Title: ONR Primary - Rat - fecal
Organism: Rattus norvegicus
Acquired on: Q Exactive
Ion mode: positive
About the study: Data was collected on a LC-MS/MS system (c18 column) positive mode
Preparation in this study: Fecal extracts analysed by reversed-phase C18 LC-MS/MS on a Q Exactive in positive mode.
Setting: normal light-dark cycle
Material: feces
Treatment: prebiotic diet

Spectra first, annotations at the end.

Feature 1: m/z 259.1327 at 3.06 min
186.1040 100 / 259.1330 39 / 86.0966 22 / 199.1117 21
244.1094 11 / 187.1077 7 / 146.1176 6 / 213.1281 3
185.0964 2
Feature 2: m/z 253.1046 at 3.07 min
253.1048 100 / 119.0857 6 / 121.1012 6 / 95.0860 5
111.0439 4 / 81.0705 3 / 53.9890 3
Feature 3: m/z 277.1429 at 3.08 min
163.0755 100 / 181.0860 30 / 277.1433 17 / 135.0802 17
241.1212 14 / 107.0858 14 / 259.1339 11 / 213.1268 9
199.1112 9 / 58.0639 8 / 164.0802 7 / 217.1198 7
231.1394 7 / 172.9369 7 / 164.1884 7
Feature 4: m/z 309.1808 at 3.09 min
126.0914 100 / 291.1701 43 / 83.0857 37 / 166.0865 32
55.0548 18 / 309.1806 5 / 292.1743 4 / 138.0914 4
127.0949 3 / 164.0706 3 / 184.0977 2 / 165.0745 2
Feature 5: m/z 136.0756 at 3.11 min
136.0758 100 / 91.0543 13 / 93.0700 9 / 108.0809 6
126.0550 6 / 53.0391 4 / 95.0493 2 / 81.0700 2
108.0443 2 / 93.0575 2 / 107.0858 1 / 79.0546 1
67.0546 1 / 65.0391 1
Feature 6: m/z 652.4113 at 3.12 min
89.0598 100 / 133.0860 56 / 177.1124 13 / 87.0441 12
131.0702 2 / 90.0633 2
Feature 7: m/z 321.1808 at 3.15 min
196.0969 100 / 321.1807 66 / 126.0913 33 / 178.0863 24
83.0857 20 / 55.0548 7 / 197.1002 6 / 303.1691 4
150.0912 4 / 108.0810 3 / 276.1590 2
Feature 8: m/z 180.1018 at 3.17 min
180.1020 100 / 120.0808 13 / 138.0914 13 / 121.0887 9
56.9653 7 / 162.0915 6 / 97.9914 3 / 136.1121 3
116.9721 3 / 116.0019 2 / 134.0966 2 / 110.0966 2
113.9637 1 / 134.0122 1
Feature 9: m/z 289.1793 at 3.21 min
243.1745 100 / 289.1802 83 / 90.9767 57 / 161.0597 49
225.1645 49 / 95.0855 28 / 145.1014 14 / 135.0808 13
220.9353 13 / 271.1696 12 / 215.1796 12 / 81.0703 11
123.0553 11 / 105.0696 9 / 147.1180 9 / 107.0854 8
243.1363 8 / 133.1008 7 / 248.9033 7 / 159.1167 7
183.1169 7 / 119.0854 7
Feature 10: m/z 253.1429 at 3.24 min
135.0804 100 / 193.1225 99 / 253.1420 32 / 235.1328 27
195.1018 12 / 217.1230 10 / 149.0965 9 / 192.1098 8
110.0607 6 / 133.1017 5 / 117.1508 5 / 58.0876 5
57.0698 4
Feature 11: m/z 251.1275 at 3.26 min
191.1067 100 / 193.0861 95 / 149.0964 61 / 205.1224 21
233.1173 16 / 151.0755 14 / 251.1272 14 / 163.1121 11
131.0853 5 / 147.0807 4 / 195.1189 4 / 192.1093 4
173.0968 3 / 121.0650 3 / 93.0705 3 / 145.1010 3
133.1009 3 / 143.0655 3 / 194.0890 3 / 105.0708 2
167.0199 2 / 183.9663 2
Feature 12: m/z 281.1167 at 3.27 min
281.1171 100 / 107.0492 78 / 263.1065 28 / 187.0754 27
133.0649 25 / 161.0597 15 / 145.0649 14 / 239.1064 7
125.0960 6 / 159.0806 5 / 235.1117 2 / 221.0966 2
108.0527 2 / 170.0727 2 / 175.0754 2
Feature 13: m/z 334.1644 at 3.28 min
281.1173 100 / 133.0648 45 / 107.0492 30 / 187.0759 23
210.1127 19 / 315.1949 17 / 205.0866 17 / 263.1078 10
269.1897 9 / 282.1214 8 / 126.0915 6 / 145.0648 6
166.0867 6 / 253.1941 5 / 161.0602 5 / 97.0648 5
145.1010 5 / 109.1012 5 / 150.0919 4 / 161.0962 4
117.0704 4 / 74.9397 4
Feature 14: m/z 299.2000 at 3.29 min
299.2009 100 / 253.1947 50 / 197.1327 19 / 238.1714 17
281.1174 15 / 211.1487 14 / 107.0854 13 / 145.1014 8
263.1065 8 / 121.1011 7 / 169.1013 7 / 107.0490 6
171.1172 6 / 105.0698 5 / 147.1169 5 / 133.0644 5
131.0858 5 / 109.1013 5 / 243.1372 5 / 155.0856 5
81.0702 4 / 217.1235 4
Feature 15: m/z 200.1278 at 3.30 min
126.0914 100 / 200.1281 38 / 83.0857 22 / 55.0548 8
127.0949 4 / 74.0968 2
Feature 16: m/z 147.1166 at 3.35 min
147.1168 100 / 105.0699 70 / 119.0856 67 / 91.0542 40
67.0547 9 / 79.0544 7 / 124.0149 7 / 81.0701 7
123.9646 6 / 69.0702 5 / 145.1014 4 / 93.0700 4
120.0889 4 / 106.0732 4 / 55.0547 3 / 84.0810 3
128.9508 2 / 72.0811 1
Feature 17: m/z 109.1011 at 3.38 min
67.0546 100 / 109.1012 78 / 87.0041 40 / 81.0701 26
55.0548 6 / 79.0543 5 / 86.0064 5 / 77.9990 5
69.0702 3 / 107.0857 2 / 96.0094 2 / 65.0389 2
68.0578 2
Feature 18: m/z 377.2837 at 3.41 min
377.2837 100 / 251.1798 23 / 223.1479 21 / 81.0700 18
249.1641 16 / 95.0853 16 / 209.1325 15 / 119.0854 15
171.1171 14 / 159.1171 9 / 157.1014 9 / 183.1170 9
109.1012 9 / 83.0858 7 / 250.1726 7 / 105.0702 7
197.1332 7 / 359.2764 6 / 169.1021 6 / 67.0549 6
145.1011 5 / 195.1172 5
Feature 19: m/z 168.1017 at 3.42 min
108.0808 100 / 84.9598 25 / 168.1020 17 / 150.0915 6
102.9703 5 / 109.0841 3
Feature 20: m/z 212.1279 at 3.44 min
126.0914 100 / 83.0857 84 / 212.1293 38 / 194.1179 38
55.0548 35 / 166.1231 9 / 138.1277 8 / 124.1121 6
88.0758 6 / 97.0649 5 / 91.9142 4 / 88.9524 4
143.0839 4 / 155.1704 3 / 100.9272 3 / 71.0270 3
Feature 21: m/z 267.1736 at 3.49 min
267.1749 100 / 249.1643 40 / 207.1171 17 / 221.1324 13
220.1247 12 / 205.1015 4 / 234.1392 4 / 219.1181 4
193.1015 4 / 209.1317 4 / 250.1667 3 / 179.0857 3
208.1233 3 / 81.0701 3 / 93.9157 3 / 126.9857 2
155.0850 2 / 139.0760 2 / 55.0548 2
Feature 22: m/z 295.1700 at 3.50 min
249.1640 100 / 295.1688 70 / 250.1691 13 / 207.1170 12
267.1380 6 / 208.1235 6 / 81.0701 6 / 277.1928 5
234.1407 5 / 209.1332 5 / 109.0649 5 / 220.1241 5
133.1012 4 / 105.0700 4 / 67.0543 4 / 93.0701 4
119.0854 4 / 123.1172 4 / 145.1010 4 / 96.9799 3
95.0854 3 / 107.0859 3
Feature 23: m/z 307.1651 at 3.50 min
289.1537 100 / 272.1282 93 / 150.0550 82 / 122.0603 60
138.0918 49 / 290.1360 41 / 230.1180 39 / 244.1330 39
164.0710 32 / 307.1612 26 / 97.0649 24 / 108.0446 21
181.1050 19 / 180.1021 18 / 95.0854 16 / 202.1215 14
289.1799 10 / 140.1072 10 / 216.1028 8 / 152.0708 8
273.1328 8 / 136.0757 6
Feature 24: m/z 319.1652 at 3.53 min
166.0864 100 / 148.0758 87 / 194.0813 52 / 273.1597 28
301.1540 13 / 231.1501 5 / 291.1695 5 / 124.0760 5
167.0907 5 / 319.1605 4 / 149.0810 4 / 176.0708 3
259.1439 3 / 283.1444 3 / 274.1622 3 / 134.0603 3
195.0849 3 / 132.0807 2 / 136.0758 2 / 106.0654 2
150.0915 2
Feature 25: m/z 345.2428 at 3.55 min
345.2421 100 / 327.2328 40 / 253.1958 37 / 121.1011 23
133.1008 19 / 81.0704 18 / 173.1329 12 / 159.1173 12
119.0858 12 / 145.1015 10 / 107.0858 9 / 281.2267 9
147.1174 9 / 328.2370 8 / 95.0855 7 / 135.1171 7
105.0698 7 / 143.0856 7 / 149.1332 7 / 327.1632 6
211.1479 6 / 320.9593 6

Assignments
1 (259.1327): Formula only (level 4): ion C16H19O3+; adduct uncertain.
2 (253.1046): Composition C11H18NaO5+; not identified further. Another ion of the same compound would help confirm this.
3 (277.1429): Composition C16H21O4+; not identified further.
Ranked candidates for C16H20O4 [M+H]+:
- CC1=C(C)C(=O)C(CCC2(C)CCC(=O)O2)=C(C)C1=O, p=0.15
- CC(=CCC1=C(C)C(=O)C(C)=C(C)C1=O)CCC(=O)O, p=0.09
- none of these, p=0.76
4 (309.1808): Formula C16H24N2O4 ([M+H]+), rings plus double bonds: 6. No structure assigned.
5 (136.0756): Composition C8H10NO+; not identified further.
6 (652.4113): Level 3: C28H58O15 | [M+NH4]+ | HO-PEG14-OH or isomer | OCCOCCOCCOCCOCCOCCOCCOCCOCCOCCOCCOCCOCCOCCO
7 (321.1808): Fragment formulas: 196.0969 C10H14NO3+, 178.0863 C10H12NO2+, 126.0913 C7H12NO+, 83.0857 C6H11+. Ion formula probably C17H25N2O4+.
8 (180.1018): Composition C10H14NO2+; not identified further.
9 (289.1793): Assigned ions: 243.1745 C17H23O+, 161.0597 C10H9O2+. Composition C18H25O3+; not identified further.
10 (253.1429): Likely formula C14H20O4 ([M+H]+, ion C14H21O4+).
11 (251.1275): Likely formula C14H18O4 ([M+H]+, ion C14H19O4+).
12 (281.1167): Fragment formulas: 263.1065 C18H15O2+, 187.0754 C12H11O2+, 107.0492 C7H7O+. Composition C18H17O3+; not identified further.
13 (334.1644): Likely formula C18H20O5 ([M+NH4]+, ion C18H24NO5+).
14 (299.2000): Ion formula probably C20H27O2+.
15 (200.1278): Composition C10H18NO3+; not identified further.
16 (147.1166): Assigned ions: 119.0856 C9H11+, 105.0699 C8H9+. Composition C11H15+; not identified further. Possibly formed in the source.
17 (109.1011): Composition C8H13+; not identified further.
18 (377.2837): Composition C27H37O+; not identified further. Class: Steroids and steroid derivatives.
19 (168.1017): Likely formula C9H13NO2 ([M+H]+, ion C9H14NO2+).
20 (212.1279): Likely formula C11H17NO3 ([M+H]+, ion C11H18NO3+).
21 (267.1736): Composition C19H23O+; not identified further.
22 (295.1700): Composition C20H23O2+; not identified further.
23 (307.1651): Composition C16H23N2O4+; not identified further.
24 (319.1652): Likely formula C17H22N2O4 ([M+H]+, ion C17H23N2O4+).
25 (345.2428): Composition C22H33O3+; not identified further.
